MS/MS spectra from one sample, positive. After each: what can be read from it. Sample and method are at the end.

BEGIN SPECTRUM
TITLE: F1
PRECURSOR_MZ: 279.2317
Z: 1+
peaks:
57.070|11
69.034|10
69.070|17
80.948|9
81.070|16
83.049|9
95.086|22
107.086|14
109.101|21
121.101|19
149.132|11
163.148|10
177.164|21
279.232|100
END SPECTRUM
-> Ion formula C18H31O2+; adduct and structure open. Class: Fatty Acyls. Retention 4.1 min.

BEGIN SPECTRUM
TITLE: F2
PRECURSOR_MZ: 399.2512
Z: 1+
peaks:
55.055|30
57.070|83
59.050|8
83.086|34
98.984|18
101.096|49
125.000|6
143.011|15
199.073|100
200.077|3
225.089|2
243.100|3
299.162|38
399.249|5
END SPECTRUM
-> Peaks explained: 199.073 C6H16O5P+, 101.096 C6H13O+, 57.070 C4H9+. C18H39O7P, seen as [M+H]+; assigned to Tri(butoxyethyl)phosphate, CCCCOCCOP(=O)(OCCOCCCC)OCCOCCCC. Class: Organic phosphoric acids and derivatives. Retention 4.5 min.
Structure candidates for C18H39O7P [M+H]+, most likely first: Tri(butoxyethyl)phosphate, CCCCOCCOP(=O)(OCCOCCCC)OCCOCCCC, p=0.97 | none of these, p=0.03

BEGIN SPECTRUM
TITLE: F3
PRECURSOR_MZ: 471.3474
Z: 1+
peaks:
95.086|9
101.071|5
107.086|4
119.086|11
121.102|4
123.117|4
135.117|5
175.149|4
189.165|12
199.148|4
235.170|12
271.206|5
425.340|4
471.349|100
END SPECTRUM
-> Ion C30H47O4+, likely [M+H]+ of C30H46O4; structure open. Retention 4.4 min.
Structure candidates for C30H46O4 [M+H]+, most likely first: enoxolone, CC1(C(=O)O)CCC2(C)CCC3(C)C(=CC(=O)C4C5(C)CCC(O)C(C)(C)C5CCC43C)C2C1, p=0.45 | 11-Keto-beta-boswellic acid, CC1CCC2(C)CCC3(C)C(=CC(=O)C4C5(C)CCC(O)C(C)(C(=O)O)C5CCC43C)C2C1C, p=0.07 | Obtusilin, CC1CCC2(C(=O)O)CCC3(C)C(=CC(=O)C4C5(C)CCC(O)C(C)(C)C5CCC43C)C2C1C, p=0.06 | COC(=O)C1CCC2(C)CCC3(C)C(=CC(=O)C4C5(C)CCC(O)C(C)(C)C5CCC43C)C2C1, p=0.04 | CC1(C=O)CCC2(C(=O)O)CCC3(C)C(=CCC4C5(C)CCC(O)C(C)(C)C5CCC43C)C2C1, p=0.03 | none of these, p=0.35

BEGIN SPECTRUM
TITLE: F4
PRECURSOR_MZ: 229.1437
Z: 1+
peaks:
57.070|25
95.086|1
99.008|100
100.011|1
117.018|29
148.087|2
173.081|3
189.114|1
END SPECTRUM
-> Ion C12H21O4+, likely [M+H]+ of C12H20O4; structure open. Class: Fatty Acyls. Retention 4.2 min.
Structure candidates for C12H20O4 [M+H]+, most likely first: bis(2-methylpropyl) (E)-but-2-enedioate, CC(C)COC(=O)C=CC(=O)OCC(C)C, p=0.30 | Dibutyl maleate, CCCCOC(=O)C=CC(=O)OCCCC, p=0.29 | bis(2-methylpropyl) 2-methylidenepropanedioate, C=C(C(=O)OCC(C)C)C(=O)OCC(C)C, p=0.05 | none of these, p=0.36

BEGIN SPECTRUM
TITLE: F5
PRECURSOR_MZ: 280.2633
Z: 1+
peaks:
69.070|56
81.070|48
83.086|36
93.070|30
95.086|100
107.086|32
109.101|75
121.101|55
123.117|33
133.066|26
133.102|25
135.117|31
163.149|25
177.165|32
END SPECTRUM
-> Fragments: 109.101 C8H13+, 95.086 C7H11+. Ion formula C18H34NO+; adduct and structure open. Retention 4.1 min.

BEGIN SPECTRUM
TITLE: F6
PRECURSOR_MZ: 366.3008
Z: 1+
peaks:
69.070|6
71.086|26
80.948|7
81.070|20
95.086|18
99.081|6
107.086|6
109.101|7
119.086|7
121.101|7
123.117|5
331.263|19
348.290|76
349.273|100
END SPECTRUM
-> Ion formula C22H40NO3+; adduct and structure open. Retention 4.5 min.

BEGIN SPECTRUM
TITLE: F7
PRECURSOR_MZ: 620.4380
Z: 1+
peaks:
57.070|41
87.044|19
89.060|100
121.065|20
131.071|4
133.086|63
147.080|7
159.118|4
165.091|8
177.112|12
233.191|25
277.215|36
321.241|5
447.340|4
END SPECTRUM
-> Main product ions: 233.191 C16H25O+, 133.086 C6H13O3+, 121.065 C8H9O+, 89.060 C4H9O2+, 87.044 C4H7O2+, 57.070 C4H9+. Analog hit: Nonoxynol-9 | CCCCCCCCCc1ccc(OCCOCCOCCOCCOCCOCCOCCOCCOCCO)cc1 | [M+NH4]+ | delta -14.0157 | -CH2. 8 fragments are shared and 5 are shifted. Likely C32H58O10, observed as [M+NH4]+. Most simply one CH2 fewer (demethylated form or lower homolog), position undetermined. The formula is firmer than the structure. Retention 4.5 min.

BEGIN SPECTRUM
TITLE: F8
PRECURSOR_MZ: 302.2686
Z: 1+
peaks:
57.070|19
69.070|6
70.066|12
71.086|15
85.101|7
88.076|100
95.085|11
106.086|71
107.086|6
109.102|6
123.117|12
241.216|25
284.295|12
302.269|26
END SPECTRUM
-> Main product ions: 241.216 C15H29O2+, 106.086 C4H12NO2+, 88.076 C4H10NO+. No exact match. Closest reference: Lauryl diethanolamide, CCCCCCCCCCCC(=O)N(CCO)CCO ([M+H]+ 288.2533), shifted by +14.0157 (+CH2). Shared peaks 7, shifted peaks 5. Formula C17H35NO3, [M+H]+. The formula is firmer than the structure. Retention 4.0 min.

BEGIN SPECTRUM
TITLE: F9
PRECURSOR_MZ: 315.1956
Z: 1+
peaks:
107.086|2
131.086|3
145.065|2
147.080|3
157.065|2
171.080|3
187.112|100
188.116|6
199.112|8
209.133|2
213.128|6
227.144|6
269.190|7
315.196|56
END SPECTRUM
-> Neutral losses: CH2O2 (formic acid (or H2O + CO)) to 269.190, C4H8O2 (C4H8O2) to 227.144. [M+H]+, C20H26O3, CC(C)c1ccc2c(c1)C(=O)CC1C(C)(C(=O)O)CCCC21C, 1,4a-dimethyl-9-oxo-7-propan-2-yl-3,4,10,10a-tetrahydro-2H-phenanthrene-1-carboxylic acid [level 2]. Belongs to Prenol lipids. Retention 4.2 min.

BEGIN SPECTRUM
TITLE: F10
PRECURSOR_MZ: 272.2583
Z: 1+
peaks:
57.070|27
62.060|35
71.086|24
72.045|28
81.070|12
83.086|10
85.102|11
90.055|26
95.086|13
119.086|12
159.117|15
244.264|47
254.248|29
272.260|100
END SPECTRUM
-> Fragments: 254.248 C16H32NO+, 244.264 C15H34NO+, 62.060 C2H8NO+. Level 3: NAE 14:0 | C16H33NO2 | [M+H]+. Retention 4.6 min.

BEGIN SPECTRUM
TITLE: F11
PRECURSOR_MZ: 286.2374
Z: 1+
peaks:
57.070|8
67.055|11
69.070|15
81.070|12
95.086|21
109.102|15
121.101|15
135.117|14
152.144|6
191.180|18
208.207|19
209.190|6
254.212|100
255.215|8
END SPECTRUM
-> Ion C16H32NO3+, likely [M+H]+ of C16H31NO3; structure open. Retention 4.1 min.

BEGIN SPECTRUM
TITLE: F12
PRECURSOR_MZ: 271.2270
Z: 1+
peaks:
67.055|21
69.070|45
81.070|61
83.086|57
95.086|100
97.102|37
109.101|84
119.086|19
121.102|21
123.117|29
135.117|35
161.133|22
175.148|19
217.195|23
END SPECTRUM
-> Ion C16H31O3+, likely [M+H]+ of C16H30O3; structure open. Class: Fatty Acyls. Retention 4.3 min.

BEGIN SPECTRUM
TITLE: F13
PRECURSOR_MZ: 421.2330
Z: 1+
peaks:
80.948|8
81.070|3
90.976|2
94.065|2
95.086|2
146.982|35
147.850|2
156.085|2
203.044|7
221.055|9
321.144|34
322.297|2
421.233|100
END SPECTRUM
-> Ion C18H39NaO7P+, likely [M+Na]+ of C18H39O7P; structure open. Class: Organic phosphoric acids and derivatives. Retention 4.6 min.
Structure candidates for C18H39O7P [M+Na]+, most likely first: Tri(butoxyethyl)phosphate, CCCCOCCOP(=O)(OCCOCCCC)OCCOCCCC, p=0.17 | none of these, p=0.83

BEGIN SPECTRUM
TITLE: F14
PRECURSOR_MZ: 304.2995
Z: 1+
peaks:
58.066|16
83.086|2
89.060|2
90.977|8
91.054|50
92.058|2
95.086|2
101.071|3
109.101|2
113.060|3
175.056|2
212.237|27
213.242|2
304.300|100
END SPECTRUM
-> [M]+ of C21H38N: Benzododecinium, CCCCCCCCCCCC[N+](C)(C)Cc1ccccc1, or an isomer much like it. Class: Benzene and substituted derivatives. Retention 4.6 min.
Structure candidates for C21H38N [M]+, most likely first: Benzododecinium, CCCCCCCCCCCC[N+](C)(C)Cc1ccccc1, p=0.98 | none of these, p=0.02

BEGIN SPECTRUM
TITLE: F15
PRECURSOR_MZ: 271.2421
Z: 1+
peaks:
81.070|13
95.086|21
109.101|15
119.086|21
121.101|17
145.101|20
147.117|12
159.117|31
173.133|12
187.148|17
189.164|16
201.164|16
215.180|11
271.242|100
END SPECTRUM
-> Ion formula C20H31+; adduct and structure open. Retention 4.5 min.

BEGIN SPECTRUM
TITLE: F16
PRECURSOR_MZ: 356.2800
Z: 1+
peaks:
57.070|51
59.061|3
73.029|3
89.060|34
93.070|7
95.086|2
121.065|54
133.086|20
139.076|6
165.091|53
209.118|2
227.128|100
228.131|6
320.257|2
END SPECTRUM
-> Ion formula C20H38NO4+; adduct and structure open. Class: Benzene and substituted derivatives. Retention 4.5 min.

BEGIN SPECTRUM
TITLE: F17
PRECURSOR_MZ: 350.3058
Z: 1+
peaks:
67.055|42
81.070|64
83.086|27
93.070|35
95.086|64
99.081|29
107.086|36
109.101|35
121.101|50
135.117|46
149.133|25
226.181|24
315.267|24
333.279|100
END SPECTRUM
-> Assigned ions: 333.279 C22H37O2+, 135.117 C10H15+, 121.101 C9H13+, 95.086 C7H11+, 81.070 C6H9+, 67.055 C5H7+. Ion formula C22H40NO2+; adduct and structure open. Retention 4.3 min.

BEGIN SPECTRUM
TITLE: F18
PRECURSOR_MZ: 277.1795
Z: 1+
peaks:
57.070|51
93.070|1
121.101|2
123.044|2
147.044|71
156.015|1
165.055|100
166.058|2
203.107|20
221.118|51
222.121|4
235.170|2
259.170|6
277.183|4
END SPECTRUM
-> Ion formula C17H25O3+; adduct and structure open. Retention 4.1 min.

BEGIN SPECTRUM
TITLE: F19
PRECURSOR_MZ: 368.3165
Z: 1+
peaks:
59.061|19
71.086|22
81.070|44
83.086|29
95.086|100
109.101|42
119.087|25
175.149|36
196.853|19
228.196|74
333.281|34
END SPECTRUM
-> Ion formula C22H42NO3+; adduct and structure open. Retention 4.4 min.

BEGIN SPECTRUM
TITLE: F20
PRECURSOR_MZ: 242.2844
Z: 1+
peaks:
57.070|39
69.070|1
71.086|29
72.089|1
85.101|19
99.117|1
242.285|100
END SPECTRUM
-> Fragment formulas: 85.101 C6H13+, 71.086 C5H11+, 57.070 C4H9+. Ion formula C16H36N+; adduct and structure open. Retention 4.6 min.

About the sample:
Source given for the study: environmental samples
Acquired on: Q Exactive
Study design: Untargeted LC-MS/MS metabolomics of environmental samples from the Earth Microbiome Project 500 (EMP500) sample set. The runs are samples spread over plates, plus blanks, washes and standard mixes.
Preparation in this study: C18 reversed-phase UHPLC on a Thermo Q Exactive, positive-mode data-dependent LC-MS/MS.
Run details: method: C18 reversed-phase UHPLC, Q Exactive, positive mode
Data set: EMP 500 Metabolomics
Keywords: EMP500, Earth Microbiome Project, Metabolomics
